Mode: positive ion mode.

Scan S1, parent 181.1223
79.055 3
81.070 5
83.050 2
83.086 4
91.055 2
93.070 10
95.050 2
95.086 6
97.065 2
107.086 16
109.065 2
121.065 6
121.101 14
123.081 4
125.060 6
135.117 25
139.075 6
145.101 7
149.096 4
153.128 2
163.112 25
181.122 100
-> Dihydroactinidiolide, C11H16O2, [M+H]+, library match (level 2). SMILES CC1(C)CCCC2(C)OC(=O)C=C12 Stereochemistry is not determined. Compound class: Benzofurans. Elutes at 7.9 min.
Assigned peaks: 79.055 = C6H7+ loss of C5H10O2; 81.070 = C6H9+ loss of C5H8O2; 83.086 = C6H11+ loss of C5H6O2; 91.055 = C7H7+ loss of C4H10O2; 93.070 = C7H9+ loss of C4H8O2; 95.086 = C7H11+ loss of C4H6O2; 97.065 = C6H9O+ loss of C5H8O; 107.086 = C8H11+ loss of C3H6O2; 121.065 = C8H9O+ loss of C3H8O; 121.101 = C9H13+ loss of C2H4O2; 123.081 = C8H11O+ loss of C3H6O; 125.060 = C7H9O2+ loss of C4H8; 135.117 = C10H15+ loss of CH2O2; 139.075 = C8H11O2+ loss of C3H6; 153.128 = C10H17O+ loss of CO; 163.112 = C11H15O+ loss of H2O; 181.122 = C11H17O2+ (precursor)

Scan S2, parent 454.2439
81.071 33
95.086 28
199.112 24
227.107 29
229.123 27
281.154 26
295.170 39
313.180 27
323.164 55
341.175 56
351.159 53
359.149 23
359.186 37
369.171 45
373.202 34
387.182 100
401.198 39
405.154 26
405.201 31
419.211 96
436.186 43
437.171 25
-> Composition C23H36NO8+; not identified further. Elutes at 7.9 min.
Assigned peaks: 81.071 = C6H9+; 95.086 = C7H11+; 199.112 = C14H15O+; 227.107 = C15H15O2+; 229.123 = C15H17O2+; 295.170 = C20H23O2+ loss of C3H13NO6; 313.180 = C20H25O3+ loss of C3H11NO5; 323.164 = C21H23O3+ loss of C2H13NO5; 341.175 = C21H25O4+ loss of C2H11NO4; 359.149 = C20H23O6+ loss of C3H13NO2; 359.186 = C21H27O5+ loss of C2H9NO3; 369.171 = C22H25O5+ loss of CH11NO3; 373.202 = C22H29O5+ loss of CH7NO3; 387.182 = C22H27O6+ loss of CH9NO2; 401.198 = C23H29O6+ loss of 2 H2O + NH3

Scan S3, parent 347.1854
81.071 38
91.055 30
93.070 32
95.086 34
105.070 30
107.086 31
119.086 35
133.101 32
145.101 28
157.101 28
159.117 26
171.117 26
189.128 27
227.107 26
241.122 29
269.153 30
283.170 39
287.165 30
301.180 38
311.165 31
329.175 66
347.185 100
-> Composition C20H27O5+; not identified further. Elutes at 7.9 min.
Assigned peaks: 81.071 = C6H9+; 91.055 = C7H7+; 93.070 = C7H9+; 95.086 = C7H11+; 105.070 = C8H9+; 107.086 = C8H11+; 119.086 = C9H11+; 157.101 = C12H13+ loss of C8H14O5; 159.117 = C12H15+ loss of C8H12O5; 171.117 = C13H15+ loss of C7H12O5; 189.128 = C13H17O+ loss of C7H10O4; 227.107 = C15H15O2+ loss of C5H12O3; 241.122 = C16H17O2+ loss of C4H10O3; 283.170 = C19H23O2+ loss of CH2O2 + H2O; 287.165 = C18H23O3+ loss of C2H4O2; 301.180 = C19H25O3+ loss of CH2O2; 311.165 = C20H23O3+ loss of 2 H2O; 329.175 = C20H25O4+ loss of H2O; 347.185 = C20H27O5+ (precursor)

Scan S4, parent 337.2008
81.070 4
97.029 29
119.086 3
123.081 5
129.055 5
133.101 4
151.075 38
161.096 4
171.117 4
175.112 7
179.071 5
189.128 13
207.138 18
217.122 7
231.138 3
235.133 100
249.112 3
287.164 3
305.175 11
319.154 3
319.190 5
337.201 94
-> C19H29O5+; most likely C19H28O5 as [M+H]+. No structure assigned. Elutes at 7.9 min.
Assigned peaks: 97.029 = C5H5O2+; 123.081 = C8H11O+; 129.055 = C6H9O3+; 151.075 = C9H11O2+ loss of C10H18O3; 161.096 = C11H13O+ loss of C8H16O4; 175.112 = C12H15O+ loss of C7H14O4; 179.071 = C10H11O3+ loss of C9H18O2; 189.128 = C13H17O+ loss of C6H12O4; 207.138 = C13H19O2+ loss of C6H10O3; 217.122 = C14H17O2+ loss of C5H12O3; 235.133 = C14H19O3+ loss of C5H10O2; 305.175 = C18H25O4+ loss of CH4O; 319.190 = C19H27O4+ loss of H2O; 337.201 = C19H29O5+ (precursor)

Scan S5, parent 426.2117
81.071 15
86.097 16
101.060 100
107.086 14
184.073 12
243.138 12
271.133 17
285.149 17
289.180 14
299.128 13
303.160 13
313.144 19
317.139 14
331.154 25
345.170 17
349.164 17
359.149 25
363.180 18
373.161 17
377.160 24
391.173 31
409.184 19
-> C21H32NO8+; most likely C21H28O8 as [M+NH4]+. No structure assigned. Elutes at 7.9 min.
Assigned peaks: 81.071 = C6H9+; 101.060 = C5H9O2+; 107.086 = C8H11+; 184.073 = C9H12O4+•; 243.138 = C16H19O2+ loss of C5H13NO6; 285.149 = C18H21O3+ loss of C3H11NO5; 289.180 = C18H25O3+ loss of C3H7NO5; 299.128 = C18H19O4+ loss of C3H13NO4; 303.160 = C18H23O4+ loss of C3H9NO4; 313.144 = C19H21O4+ loss of C2H11NO4; 317.139 = C18H21O5+ loss of C3H11NO3; 331.154 = C19H23O5+ loss of C2H9NO3; 345.170 = C20H25O5+ loss of CH7NO3; 349.164 = C19H25O6+ loss of C2H7NO2; 359.149 = C20H23O6+ loss of CH9NO2; 363.180 = C20H27O6+ loss of CH5NO2; 377.160 = C20H25O7+ loss of CH7NO

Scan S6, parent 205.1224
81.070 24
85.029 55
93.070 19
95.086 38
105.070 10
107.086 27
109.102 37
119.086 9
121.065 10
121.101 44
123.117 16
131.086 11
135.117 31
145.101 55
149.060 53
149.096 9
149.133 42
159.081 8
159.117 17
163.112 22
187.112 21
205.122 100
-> Precursor ion composition C13H17O2+; no structure assigned. Elutes at 7.9 min.
Assigned peaks: 81.070 = C6H9+ loss of C7H8O2; 85.029 = C4H5O2+ loss of C9H12; 93.070 = C7H9+ loss of C6H8O2; 95.086 = C7H11+ loss of C6H6O2; 105.070 = C8H9+ loss of C5H8O2; 107.086 = C8H11+ loss of C5H6O2; 109.102 = C8H13+ loss of C5H4O2; 119.086 = C9H11+ loss of C4H6O2; 121.065 = C8H9O+ loss of C5H8O; 121.101 = C9H13+ loss of C4H4O2; 123.117 = C9H15+ loss of C4H2O2; 131.086 = C10H11+ loss of C3H6O2; 135.117 = C10H15+ loss of C3H2O2; 149.060 = C9H9O2+ loss of C4H8; 149.096 = C10H13O+ loss of C3H4O; 149.133 = C11H17+ loss of C2O2; 159.081 = C11H11O+ loss of C2H6O; 159.117 = C12H15+ loss of CH2O2; 163.112 = C11H15O+ loss of C2H2O; 187.112 = C13H15O+ loss of H2O; 205.122 = C13H17O2+ (precursor)

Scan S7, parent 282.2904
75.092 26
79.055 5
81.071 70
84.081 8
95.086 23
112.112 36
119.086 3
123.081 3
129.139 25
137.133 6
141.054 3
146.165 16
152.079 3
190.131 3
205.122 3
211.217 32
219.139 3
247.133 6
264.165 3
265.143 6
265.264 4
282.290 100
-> C17H36N3+; most likely C17H35N3 as [M+H]+. No structure assigned. Elutes at 7.9 min.
Assigned peaks: 75.092 = C3H11N2+; 79.055 = C6H7+; 81.071 = C6H9+; 84.081 = C5H10N+ loss of C12H26N2; 95.086 = C7H11+ loss of C10H25N3; 112.112 = C7H14N+ loss of C10H22N2; 119.086 = C9H11+ loss of C8H25N3; 129.139 = C7H17N2+ loss of C10H19N; 137.133 = C10H17+ loss of C7H19N3; 146.165 = C7H20N3+ loss of C10H16; 211.217 = C13H27N2+ loss of C4H9N; 265.264 = C17H33N2+ loss of NH3; 282.290 = C17H36N3+ (precursor)
Candidates for C17H35N3 [M+H]+, with the chance of each: CC(C)=CCCC(C)=CCNCCCNCCCCN (in silico) (0.08); CC(C)=CCCC(C)=CCNCCCCNCCCN (in silico) (0.06); none of these (0.86)

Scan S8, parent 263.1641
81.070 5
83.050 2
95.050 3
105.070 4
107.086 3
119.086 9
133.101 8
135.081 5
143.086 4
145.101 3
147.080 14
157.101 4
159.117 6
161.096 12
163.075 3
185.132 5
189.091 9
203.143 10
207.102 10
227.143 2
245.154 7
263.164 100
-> Level 3: related to the [M+H-H2O]+ ion of artemisinin, CC1CCC2C(C)C(=O)OC3OC4(C)CCC1C32OO4, with +CH2 -O (-1.9793 Da). Ion formula C16H23O3+. Treat the relationship as a lead only. Elutes at 7.9 min.
Assigned peaks: 81.070 = C6H9+ loss of C10H14O3; 95.050 = C6H7O+ loss of C10H16O2; 105.070 = C8H9+ loss of C8H14O3; 107.086 = C8H11+ loss of C8H12O3; 119.086 = C9H11+ loss of C7H12O3; 135.081 = C9H11O+ loss of C7H12O2; 143.086 = C11H11+ loss of C5H12O3; 147.080 = C10H11O+ loss of C6H12O2; 157.101 = C12H13+ loss of C4H10O3; 159.117 = C12H15+ loss of C4H8O3; 161.096 = C11H13O+ loss of C5H10O2; 185.132 = C14H17+ loss of C2H6O3; 189.091 = C12H13O2+ loss of C4H10O; 203.143 = C14H19O+ loss of C2H4O2; 207.102 = C12H15O3+ loss of C4H8; 227.143 = C16H19O+ loss of 2 H2O; 245.154 = C16H21O2+ loss of H2O; 263.164 = C16H23O3+ (precursor)

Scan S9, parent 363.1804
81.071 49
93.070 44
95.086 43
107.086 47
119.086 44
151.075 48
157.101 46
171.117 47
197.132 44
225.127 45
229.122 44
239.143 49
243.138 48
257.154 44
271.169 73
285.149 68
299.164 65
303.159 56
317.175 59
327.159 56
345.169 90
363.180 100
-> Composition C20H27O6+; not identified further. Elutes at 8.0 min.
Assigned peaks: 81.071 = C6H9+; 93.070 = C7H9+; 95.086 = C7H11+; 107.086 = C8H11+; 119.086 = C9H11+; 151.075 = C9H11O2+; 157.101 = C12H13+; 171.117 = C13H15+ loss of C7H12O6; 197.132 = C15H17+ loss of C5H10O6; 225.127 = C16H17O+ loss of C4H10O5; 229.122 = C15H17O2+ loss of C5H10O4; 239.143 = C17H19O+ loss of C3H8O5; 243.138 = C16H19O2+ loss of C4H8O4; 257.154 = C17H21O2+ loss of C3H6O4; 271.169 = C18H23O2+ loss of C2H4O4; 285.149 = C18H21O3+ loss of C2H6O3; 299.164 = C19H23O3+ loss of CH2O2 + H2O; 303.159 = C18H23O4+ loss of C2H4O2; 317.175 = C19H25O4+ loss of CH2O2; 327.159 = C20H23O4+ loss of 2 H2O; 345.169 = C20H25O5+ loss of H2O; 363.180 = C20H27O6+ (precursor)

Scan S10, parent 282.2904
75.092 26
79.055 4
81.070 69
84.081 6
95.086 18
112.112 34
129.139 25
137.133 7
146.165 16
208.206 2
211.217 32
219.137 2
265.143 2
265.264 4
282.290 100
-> C17H36N3+; most likely C17H35N3 as [M+H]+. No structure assigned. Elutes at 8.0 min.
Assigned peaks: 75.092 = C3H11N2+; 79.055 = C6H7+; 81.070 = C6H9+; 84.081 = C5H10N+ loss of C12H26N2; 95.086 = C7H11+ loss of C10H25N3; 112.112 = C7H14N+ loss of C10H22N2; 129.139 = C7H17N2+ loss of C10H19N; 137.133 = C10H17+ loss of C7H19N3; 146.165 = C7H20N3+ loss of C10H16; 211.217 = C13H27N2+ loss of C4H9N; 265.264 = C17H33N2+ loss of NH3; 282.290 = C17H36N3+ (precursor)
Candidates for C17H35N3 [M+H]+, with the chance of each: CC(C)=CCCC(C)=CCNCCCNCCCCN (in silico) (0.08); CC(C)=CCCC(C)=CCNCCCCNCCCN (in silico) (0.06); none of these (0.86)

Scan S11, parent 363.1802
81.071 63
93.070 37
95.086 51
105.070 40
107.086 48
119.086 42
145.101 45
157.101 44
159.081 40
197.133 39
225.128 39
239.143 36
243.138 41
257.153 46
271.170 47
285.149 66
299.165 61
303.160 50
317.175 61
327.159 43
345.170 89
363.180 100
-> Composition C20H27O6+; not identified further. Elutes at 8.1 min.
Assigned peaks: 81.071 = C6H9+; 93.070 = C7H9+; 95.086 = C7H11+; 105.070 = C8H9+; 107.086 = C8H11+; 119.086 = C9H11+; 157.101 = C12H13+; 159.081 = C11H11O+; 197.133 = C15H17+ loss of C5H10O6; 225.128 = C16H17O+ loss of C4H10O5; 239.143 = C17H19O+ loss of C3H8O5; 243.138 = C16H19O2+ loss of C4H8O4; 257.153 = C17H21O2+ loss of C3H6O4; 271.170 = C18H23O2+ loss of C2H4O4; 285.149 = C18H21O3+ loss of C2H6O3; 299.165 = C19H23O3+ loss of CH2O2 + H2O; 303.160 = C18H23O4+ loss of C2H4O2; 317.175 = C19H25O4+ loss of CH2O2; 327.159 = C20H23O4+ loss of 2 H2O; 345.170 = C20H25O5+ loss of H2O; 363.180 = C20H27O6+ (precursor)

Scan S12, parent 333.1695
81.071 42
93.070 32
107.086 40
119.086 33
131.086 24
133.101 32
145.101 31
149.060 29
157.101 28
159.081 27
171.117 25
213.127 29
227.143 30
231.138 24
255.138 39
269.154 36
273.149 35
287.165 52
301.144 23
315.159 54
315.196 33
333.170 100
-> Composition C19H25O5+; not identified further. Elutes at 8.1 min.
Assigned peaks: 81.071 = C6H9+; 93.070 = C7H9+; 107.086 = C8H11+; 119.086 = C9H11+; 131.086 = C10H11+; 149.060 = C9H9O2+ loss of C10H16O3; 157.101 = C12H13+ loss of C7H12O5; 159.081 = C11H11O+ loss of C8H14O4; 171.117 = C13H15+ loss of C6H10O5; 213.127 = C15H17O+ loss of C4H8O4; 231.138 = C15H19O2+ loss of C4H6O3; 255.138 = C17H19O2+ loss of C2H6O3; 269.154 = C18H21O2+ loss of CH2O2 + H2O; 273.149 = C17H21O3+ loss of C2H4O2; 287.165 = C18H23O3+ loss of CH2O2; 301.144 = C18H21O4+ loss of CH4O; 315.159 = C19H23O4+ loss of H2O; 333.170 = C19H25O5+ (precursor)

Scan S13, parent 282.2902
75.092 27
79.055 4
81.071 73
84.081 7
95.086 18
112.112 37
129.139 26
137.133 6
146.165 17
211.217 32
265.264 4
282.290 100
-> C17H36N3+; most likely C17H35N3 as [M+H]+. No structure assigned. Elutes at 8.1 min.
Assigned peaks: 75.092 = C3H11N2+; 79.055 = C6H7+; 81.071 = C6H9+; 84.081 = C5H10N+ loss of C12H26N2; 95.086 = C7H11+ loss of C10H25N3; 112.112 = C7H14N+ loss of C10H22N2; 129.139 = C7H17N2+ loss of C10H19N; 137.133 = C10H17+ loss of C7H19N3; 146.165 = C7H20N3+ loss of C10H16; 211.217 = C13H27N2+ loss of C4H9N; 265.264 = C17H33N2+ loss of NH3; 282.290 = C17H36N3+ (precursor)
Candidates for C17H35N3 [M+H]+, with the chance of each: CC(C)=CCCC(C)=CCNCCCNCCCCN (in silico) (0.08); CC(C)=CCCC(C)=CCNCCCCNCCCN (in silico) (0.06); none of these (0.86)

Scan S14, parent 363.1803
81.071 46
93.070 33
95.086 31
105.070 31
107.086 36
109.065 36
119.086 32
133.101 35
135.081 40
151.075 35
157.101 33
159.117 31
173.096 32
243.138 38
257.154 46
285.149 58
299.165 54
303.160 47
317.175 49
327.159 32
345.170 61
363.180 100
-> Composition C20H27O6+; not identified further. Elutes at 8.2 min.
Assigned peaks: 81.071 = C6H9+; 93.070 = C7H9+; 95.086 = C7H11+; 105.070 = C8H9+; 107.086 = C8H11+; 109.065 = C7H9O+; 119.086 = C9H11+; 135.081 = C9H11O+; 151.075 = C9H11O2+; 157.101 = C12H13+; 159.117 = C12H15+; 173.096 = C12H13O+ loss of C8H14O5; 243.138 = C16H19O2+ loss of C4H8O4; 257.154 = C17H21O2+ loss of C3H6O4; 285.149 = C18H21O3+ loss of C2H6O3; 299.165 = C19H23O3+ loss of CH2O2 + H2O; 303.160 = C18H23O4+ loss of C2H4O2; 317.175 = C19H25O4+ loss of CH2O2; 327.159 = C20H23O4+ loss of 2 H2O; 345.170 = C20H25O5+ loss of H2O; 363.180 = C20H27O6+ (precursor)

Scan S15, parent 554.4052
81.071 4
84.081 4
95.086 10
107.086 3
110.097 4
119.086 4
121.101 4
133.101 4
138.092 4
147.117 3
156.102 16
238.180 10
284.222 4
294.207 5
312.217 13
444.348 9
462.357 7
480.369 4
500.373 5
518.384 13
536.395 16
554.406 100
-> C31H56NO7+; most likely C31H55NO7 as [M+H]+. No structure assigned. Elutes at 8.2 min.
Assigned peaks: 81.071 = C6H9+; 84.081 = C5H10N+; 95.086 = C7H11+; 107.086 = C8H11+; 110.097 = C7H12N+; 119.086 = C9H11+; 121.101 = C9H13+; 138.092 = C8H12NO+; 147.117 = C11H15+; 156.102 = C8H14NO2+; 238.180 = C14H24NO2+; 294.207 = C17H28NO3+; 312.217 = C17H30NO4+; 444.348 = C28H46NO3+ loss of C3H10O4; 480.369 = C28H50NO5+ loss of C3H6O2; 518.384 = C31H52NO5+ loss of 2 H2O; 536.395 = C31H54NO6+ loss of H2O; 554.406 = C31H56NO7+ (precursor)

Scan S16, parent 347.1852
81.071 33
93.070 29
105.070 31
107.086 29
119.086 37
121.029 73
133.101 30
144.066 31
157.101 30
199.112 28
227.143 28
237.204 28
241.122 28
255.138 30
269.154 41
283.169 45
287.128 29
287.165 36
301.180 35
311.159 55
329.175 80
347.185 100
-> Composition C20H27O5+; not identified further. Elutes at 8.2 min.
Assigned peaks: 81.071 = C6H9+; 93.070 = C7H9+; 105.070 = C8H9+; 107.086 = C8H11+; 119.086 = C9H11+; 121.029 = C7H5O2+; 157.101 = C12H13+ loss of C8H14O5; 199.112 = C14H15O+ loss of C6H12O4; 227.143 = C16H19O+ loss of C4H8O4; 241.122 = C16H17O2+ loss of C4H10O3; 255.138 = C17H19O2+ loss of C3H8O3; 269.154 = C18H21O2+ loss of C2H6O3; 283.169 = C19H23O2+ loss of CH2O2 + H2O; 287.128 = C17H19O4+ loss of C3H8O; 287.165 = C18H23O3+ loss of C2H4O2; 301.180 = C19H25O3+ loss of CH2O2; 329.175 = C20H25O4+ loss of H2O; 347.185 = C20H27O5+ (precursor)

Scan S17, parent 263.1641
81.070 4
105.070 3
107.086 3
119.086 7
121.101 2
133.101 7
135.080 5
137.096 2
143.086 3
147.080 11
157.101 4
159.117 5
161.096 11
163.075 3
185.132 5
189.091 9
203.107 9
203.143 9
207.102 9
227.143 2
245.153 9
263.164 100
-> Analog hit: Terrecyclic Acid | C=C1C(=O)CC2C3CCC(C(=O)O)C12CC3(C)C | [M+H]+ | delta +14.0157 | +CH2. Formula C16H22O3, [M+H]+. Treat the relationship as a lead only. Elutes at 8.2 min.
Assigned peaks: 105.070 = C8H9+ loss of C8H14O3; 107.086 = C8H11+ loss of C8H12O3; 119.086 = C9H11+ loss of C7H12O3; 121.101 = C9H13+ loss of C7H10O3; 137.096 = C9H13O+ loss of C7H10O2; 143.086 = C11H11+ loss of C5H12O3; 147.080 = C10H11O+ loss of C6H12O2; 157.101 = C12H13+ loss of C4H10O3; 159.117 = C12H15+ loss of C4H8O3; 161.096 = C11H13O+ loss of C5H10O2; 185.132 = C14H17+ loss of C2H6O3; 189.091 = C12H13O2+ loss of C4H10O; 203.143 = C14H19O+ loss of C2H4O2; 207.102 = C12H15O3+ loss of C4H8; 227.143 = C16H19O+ loss of 2 H2O; 245.153 = C16H21O2+ loss of H2O; 263.164 = C16H23O3+ (precursor)

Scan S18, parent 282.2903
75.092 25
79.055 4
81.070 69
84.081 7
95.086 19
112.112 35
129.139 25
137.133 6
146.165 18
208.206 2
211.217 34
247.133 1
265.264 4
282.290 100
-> C17H36N3+; most likely C17H35N3 as [M+H]+. No structure assigned. Elutes at 8.2 min.
Assigned peaks: 75.092 = C3H11N2+; 79.055 = C6H7+; 81.070 = C6H9+; 84.081 = C5H10N+ loss of C12H26N2; 95.086 = C7H11+ loss of C10H25N3; 112.112 = C7H14N+ loss of C10H22N2; 129.139 = C7H17N2+ loss of C10H19N; 137.133 = C10H17+ loss of C7H19N3; 146.165 = C7H20N3+ loss of C10H16; 211.217 = C13H27N2+ loss of C4H9N; 265.264 = C17H33N2+ loss of NH3; 282.290 = C17H36N3+ (precursor)
Candidates for C17H35N3 [M+H]+, with the chance of each: CC(C)=CCCC(C)=CCNCCCNCCCCN (in silico) (0.08); CC(C)=CCCC(C)=CCNCCCCNCCCN (in silico) (0.06); none of these (0.86)

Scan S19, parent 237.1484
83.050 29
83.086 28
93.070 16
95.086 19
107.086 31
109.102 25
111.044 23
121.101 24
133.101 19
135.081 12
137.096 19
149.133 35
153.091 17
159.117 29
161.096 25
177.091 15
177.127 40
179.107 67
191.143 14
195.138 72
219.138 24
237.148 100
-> C14H21O3+; most likely C14H20O3 as [M+H]+. No structure assigned. Elutes at 8.3 min.
Assigned peaks: 83.050 = C5H7O+ loss of C9H14O2; 83.086 = C6H11+ loss of C8H10O3; 93.070 = C7H9+ loss of C7H12O3; 95.086 = C7H11+ loss of C7H10O3; 107.086 = C8H11+ loss of C6H10O3; 109.102 = C8H13+ loss of C6H8O3; 111.044 = C6H7O2+ loss of C8H14O; 121.101 = C9H13+ loss of C5H8O3; 135.081 = C9H11O+ loss of C5H10O2; 137.096 = C9H13O+ loss of C5H8O2; 149.133 = C11H17+ loss of C3H4O3; 153.091 = C9H13O2+ loss of C5H8O; 159.117 = C12H15+ loss of C2H6O3; 161.096 = C11H13O+ loss of C3H8O2; 177.091 = C11H13O2+ loss of C3H8O; 177.127 = C12H17O+ loss of C2H4O2; 179.107 = C11H15O2+ loss of C3H6O; 191.143 = C13H19O+ loss of CH2O2; 195.138 = C12H19O2+ loss of C2H2O; 219.138 = C14H19O2+ loss of H2O; 237.148 = C14H21O3+ (precursor)

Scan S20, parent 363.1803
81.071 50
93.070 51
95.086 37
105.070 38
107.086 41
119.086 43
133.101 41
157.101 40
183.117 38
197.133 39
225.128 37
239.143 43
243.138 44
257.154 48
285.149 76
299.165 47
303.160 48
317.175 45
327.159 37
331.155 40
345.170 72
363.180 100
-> C20H27O6+; most likely C20H26O6 as [M+H]+. No structure assigned. Elutes at 8.3 min.
Assigned peaks: 81.071 = C6H9+; 93.070 = C7H9+; 95.086 = C7H11+; 105.070 = C8H9+; 107.086 = C8H11+; 119.086 = C9H11+; 157.101 = C12H13+; 183.117 = C14H15+ loss of C6H12O6; 197.133 = C15H17+ loss of C5H10O6; 225.128 = C16H17O+ loss of C4H10O5; 239.143 = C17H19O+ loss of C3H8O5; 243.138 = C16H19O2+ loss of C4H8O4; 257.154 = C17H21O2+ loss of C3H6O4; 285.149 = C18H21O3+ loss of C2H6O3; 299.165 = C19H23O3+ loss of CH2O2 + H2O; 303.160 = C18H23O4+ loss of C2H4O2; 317.175 = C19H25O4+ loss of CH2O2; 327.159 = C20H23O4+ loss of 2 H2O; 331.155 = C19H23O5+ loss of CH4O; 345.170 = C20H25O5+ loss of H2O; 363.180 = C20H27O6+ (precursor)

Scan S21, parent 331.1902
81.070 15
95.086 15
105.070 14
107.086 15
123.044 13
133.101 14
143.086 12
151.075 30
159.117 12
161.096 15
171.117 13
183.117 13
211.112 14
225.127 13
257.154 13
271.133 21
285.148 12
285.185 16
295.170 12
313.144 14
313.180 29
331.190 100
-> Composition C20H27O4+; not identified further. Elutes at 8.3 min.
Assigned peaks: 81.070 = C6H9+; 95.086 = C7H11+; 105.070 = C8H9+; 107.086 = C8H11+; 123.044 = C7H7O2+; 143.086 = C11H11+ loss of C9H16O4; 151.075 = C9H11O2+ loss of C11H16O2; 159.117 = C12H15+ loss of C8H12O4; 161.096 = C11H13O+ loss of C9H14O3; 171.117 = C13H15+ loss of C7H12O4; 183.117 = C14H15+ loss of C6H12O4; 211.112 = C15H15O+ loss of C5H12O3; 225.127 = C16H17O+ loss of C4H10O3; 257.154 = C17H21O2+ loss of C3H6O2; 271.133 = C17H19O3+ loss of C3H8O; 295.170 = C20H23O2+ loss of 2 H2O; 313.180 = C20H25O3+ loss of H2O; 331.190 = C20H27O4+ (precursor)

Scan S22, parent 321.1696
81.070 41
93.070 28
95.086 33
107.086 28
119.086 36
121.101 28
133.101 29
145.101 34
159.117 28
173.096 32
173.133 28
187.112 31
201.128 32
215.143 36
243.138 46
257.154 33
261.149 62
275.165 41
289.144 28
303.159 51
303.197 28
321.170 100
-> C18H25O5+; most likely C18H24O5 as [M+H]+. No structure assigned. Elutes at 8.3 min.
Assigned peaks: 81.070 = C6H9+; 93.070 = C7H9+; 95.086 = C7H11+; 107.086 = C8H11+; 119.086 = C9H11+; 121.101 = C9H13+; 159.117 = C12H15+ loss of C6H10O5; 173.096 = C12H13O+ loss of C6H12O4; 173.133 = C13H17+ loss of C5H8O5; 187.112 = C13H15O+ loss of C5H10O4; 201.128 = C14H17O+ loss of C4H8O4; 243.138 = C16H19O2+ loss of C2H6O3; 257.154 = C17H21O2+ loss of CH2O2 + H2O; 261.149 = C16H21O3+ loss of C2H4O2; 275.165 = C17H23O3+ loss of CH2O2; 289.144 = C17H21O4+ loss of CH4O; 303.159 = C18H23O4+ loss of H2O; 321.170 = C18H25O5+ (precursor)

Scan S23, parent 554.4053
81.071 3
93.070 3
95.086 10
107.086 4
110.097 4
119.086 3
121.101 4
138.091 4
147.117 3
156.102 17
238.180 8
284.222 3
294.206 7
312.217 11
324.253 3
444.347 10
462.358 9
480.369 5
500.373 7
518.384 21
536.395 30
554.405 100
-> Composition C31H56NO7+; not identified further. Elutes at 8.3 min.
Assigned peaks: 81.071 = C6H9+; 93.070 = C7H9+; 95.086 = C7H11+; 107.086 = C8H11+; 110.097 = C7H12N+; 119.086 = C9H11+; 121.101 = C9H13+; 138.091 = C8H12NO+; 147.117 = C11H15+; 156.102 = C8H14NO2+; 238.180 = C14H24NO2+; 284.222 = C16H30NO3+; 294.206 = C17H28NO3+; 312.217 = C17H30NO4+; 444.347 = C28H46NO3+ loss of C3H10O4; 462.358 = C28H48NO4+ loss of C3H8O3; 480.369 = C28H50NO5+ loss of C3H6O2; 500.373 = C31H50NO4+ loss of 3 H2O; 518.384 = C31H52NO5+ loss of 2 H2O; 536.395 = C31H54NO6+ loss of H2O; 554.405 = C31H56NO7+ (precursor)

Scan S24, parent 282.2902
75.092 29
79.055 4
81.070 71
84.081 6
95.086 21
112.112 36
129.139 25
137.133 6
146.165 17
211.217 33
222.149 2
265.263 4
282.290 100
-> C17H36N3+; most likely C17H35N3 as [M+H]+. No structure assigned. Elutes at 8.3 min.
Assigned peaks: 75.092 = C3H11N2+; 79.055 = C6H7+; 81.070 = C6H9+; 84.081 = C5H10N+ loss of C12H26N2; 95.086 = C7H11+ loss of C10H25N3; 112.112 = C7H14N+ loss of C10H22N2; 129.139 = C7H17N2+ loss of C10H19N; 137.133 = C10H17+ loss of C7H19N3; 146.165 = C7H20N3+ loss of C10H16; 211.217 = C13H27N2+ loss of C4H9N; 282.290 = C17H36N3+ (precursor)
Candidates for C17H35N3 [M+H]+, with the chance of each: CC(C)=CCCC(C)=CCNCCCNCCCCN (in silico) (0.08); CC(C)=CCCC(C)=CCNCCCCNCCCN (in silico) (0.06); none of these (0.86)

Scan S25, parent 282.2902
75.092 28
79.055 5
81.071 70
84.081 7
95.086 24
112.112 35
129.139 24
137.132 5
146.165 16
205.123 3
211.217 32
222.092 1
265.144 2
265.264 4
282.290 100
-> C17H36N3+; most likely C17H35N3 as [M+H]+. No structure assigned. Elutes at 8.4 min.
Assigned peaks: 75.092 = C3H11N2+; 79.055 = C6H7+; 81.071 = C6H9+; 84.081 = C5H10N+ loss of C12H26N2; 95.086 = C7H11+ loss of C10H25N3; 112.112 = C7H14N+ loss of C10H22N2; 129.139 = C7H17N2+ loss of C10H19N; 137.132 = C10H17+ loss of C7H19N3; 146.165 = C7H20N3+ loss of C10H16; 211.217 = C13H27N2+ loss of C4H9N; 265.264 = C17H33N2+ loss of NH3; 282.290 = C17H36N3+ (precursor)
Candidates for C17H35N3 [M+H]+, with the chance of each: CC(C)=CCCC(C)=CCNCCCNCCCCN (in silico) (0.08); CC(C)=CCCC(C)=CCNCCCCNCCCN (in silico) (0.06); none of these (0.86)

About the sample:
Source given for the study: environmental samples
Instrument: Q Exactive
Preparation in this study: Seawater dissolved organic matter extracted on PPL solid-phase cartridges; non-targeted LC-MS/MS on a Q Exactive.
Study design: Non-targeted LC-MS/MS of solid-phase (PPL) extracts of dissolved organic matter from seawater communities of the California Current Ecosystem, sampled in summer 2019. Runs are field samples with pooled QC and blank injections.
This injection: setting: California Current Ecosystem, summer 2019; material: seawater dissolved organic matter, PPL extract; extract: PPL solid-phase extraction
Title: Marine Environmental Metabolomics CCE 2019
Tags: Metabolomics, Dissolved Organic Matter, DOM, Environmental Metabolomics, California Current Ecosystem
